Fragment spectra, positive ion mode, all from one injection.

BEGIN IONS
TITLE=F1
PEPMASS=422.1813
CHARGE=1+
91.0547 12 C7H7+
97.0653 14 C6H9O+
121.0652 11 C8H9O+
125.0601 10 C7H9O2+
137.0599 33 C8H9O2+
140.0468 17 C7H8O3+•
145.0649 21 C10H9O+
151.0756 66 C9H11O2+
152.0834 10 C9H12O2+•
153.0548 100 C8H9O3+
159.0441 10 C10H7O2+
172.0884 16 C12H12O+•
173.0603 12 C11H9O2+
175.0757 11 C11H11O2+
177.0913 19 C11H13O2+
188.0834 39 C12H12O2+•
189.0910 24 C12H13O2+
203.0706 10 C12H11O3+
203.1069 31 C13H15O2+
205.0493 19 C11H9O4+
219.1015 18 C13H15O3+
237.0759 22 C12H13O5+ (loss of C9H15NO3)
247.0971 16 C14H15O4+ (loss of C7H13NO4)
260.0995 14
337.1073 12 C20H17O5+ (loss of CH11NO3)
360.1812 11 C20H26NO5+ (loss of CH2O3)
378.1898 17
388.1526 14 C21H24O7+•
END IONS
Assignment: C21H28NO8+; most likely C21H24O8 as [M+NH4]+. No structure assigned. Collision energy 27.5.

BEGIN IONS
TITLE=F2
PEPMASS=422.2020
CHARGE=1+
67.0551 2
69.0342 4 C4H5O+
74.0601 1
81.0342 4 C5H5O+
81.0705 8 C6H9+
85.0291 10 C4H5O2+
87.0083 7 C3H3O3+
93.0704 3
95.0861 20 C7H11+
97.0289 6 C5H5O2+
99.0444 3
105.0187 3
109.0289 3
109.1017 2
117.0189 1
121.1013 6 C9H13+
123.0806 1
127.0393 9 C6H7O3+
139.1119 41 C9H15O+
140.1151 1
145.0499 2
157.1224 100 C9H17O2+
158.1257 2
159.0294 2
225.1481 3
242.1824 2
305.7502 1
END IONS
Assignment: C18H32NO10+; most likely C18H28O10 as [M+NH4]+. No structure assigned. Collision energy 27.5.

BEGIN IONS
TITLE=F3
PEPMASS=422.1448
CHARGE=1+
53.0395 4 C4H5+
57.0343 1
69.0343 10 C4H5O+
78.0346 18 C5H4N+
80.0502 2
81.0342 23 C5H5O+
81.0707 2
85.0291 7 C4H5O2+
91.0550 3
96.0449 3
97.0289 6 C5H5O2+
99.0446 4
106.0292 61 C6H4NO+
107.0497 3
109.0288 12 C6H5O2+
109.0653 3
119.0495 2
121.0646 1
124.0396 100 C6H6NO2+
127.0394 8 C6H7O3+
137.0599 9 C8H9O2+
166.0500 1
196.0609 1
232.0605 3
250.0712 23 C12H12NO5+ (loss of C8H12O4)
268.0818 38 C12H14NO6+ (loss of C8H10O3)
404.1341 5 C20H22NO8+ (loss of H2O)
422.1461 3 C20H24NO9+ (precursor)
END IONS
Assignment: The ion is C20H24NO9+. Class: Organooxygen compounds. Collision energy 27.5.

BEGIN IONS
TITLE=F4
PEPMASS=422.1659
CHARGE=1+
67.0550 6 C5H7+
69.0343 4 C4H5O+
79.0549 4 C6H7+
81.0342 4 C5H5O+
81.0705 6 C6H9+
85.0291 11 C4H5O2+
91.0549 19 C7H7+
93.0705 9 C7H9+
95.0497 9 C6H7O+
99.0446 10
105.0703 4
109.0290 4 C6H5O2+
119.0496 28 C8H7O+
121.0654 16 C8H9O+
123.0444 5 C7H7O2+
137.0600 11 C8H9O2+
147.0441 33 C9H7O2+
149.0600 16 C9H9O2+
165.0547 19 C9H9O3+
167.0705 5 C9H11O3+
175.0390 5 C10H7O3+
179.0706 12 C10H11O3+
193.0496 20 C10H9O4+
197.0807 10 C10H13O4+
211.0604 17 C10H11O5+
225.0759 36 C11H13O5+ (loss of C6H15NO6)
225.1491 8
243.0865 100 C11H15O6+ (loss of C6H13NO5)
END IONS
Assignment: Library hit: 11-Methylforsythide; C17H24O11; [M+NH4]+; COC(=O)C1=COC(OC2OC(CO)C(O)C(O)C2O)C2C(C(=O)O)CCC12. No standard was run, so an isomer is possible. (Lipids and lipid-like molecules / Prenol lipids). Collision energy 27.5.

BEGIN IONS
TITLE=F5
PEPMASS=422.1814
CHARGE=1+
137.0599 26 C8H9O2+
145.0648 10 C10H9O+
151.0756 100 C9H11O2+
161.0602 11 C10H9O2+
174.0681 12 C11H10O2+•
176.0835 28 C11H12O2+•
177.0913 25 C11H13O2+
188.0835 16 C12H12O2+•
189.0913 90 C12H13O2+
201.0911 13 C13H13O2+
202.0989 14 C13H14O2+•
203.1069 29 C13H15O2+
217.0862 14 C13H13O3+
219.1012 13 C13H15O3+
231.1015 32 C14H15O3+ (loss of C7H13NO5)
233.0806 23 C13H13O4+ (loss of C8H15NO4)
239.1070 9 C16H15O2+ (loss of C5H13NO6)
249.1125 39 C14H17O4+ (loss of C7H11NO4)
267.0869 9 C13H15O6+ (loss of C8H13NO2)
281.1165 12
283.1335 9 C18H19O3+ (loss of C3H9NO5)
309.1132 15 C19H17O4+ (loss of C2H11NO4)
327.1232 16 C19H19O5+ (loss of C2H9NO3)
329.1389 29 C19H21O5+ (loss of C2H7NO3)
355.1178 64 C20H19O6+ (loss of CH9NO2)
373.1285 24 C20H21O7+ (loss of CH7NO)
387.1436 16 C21H23O7+ (loss of H2O + NH3)
405.1549 38 C21H25O8+ (loss of NH3)
END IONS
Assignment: C21H28NO8+; most likely C21H24O8 as [M+NH4]+. No structure assigned. Collision energy 27.5.

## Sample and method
Organism listed for the study: Forsythia viridissima
Instrument: Q Exactive
Dataset: Reference metabolome of Forsythia viridissima, several tissues, redundant spectra removed
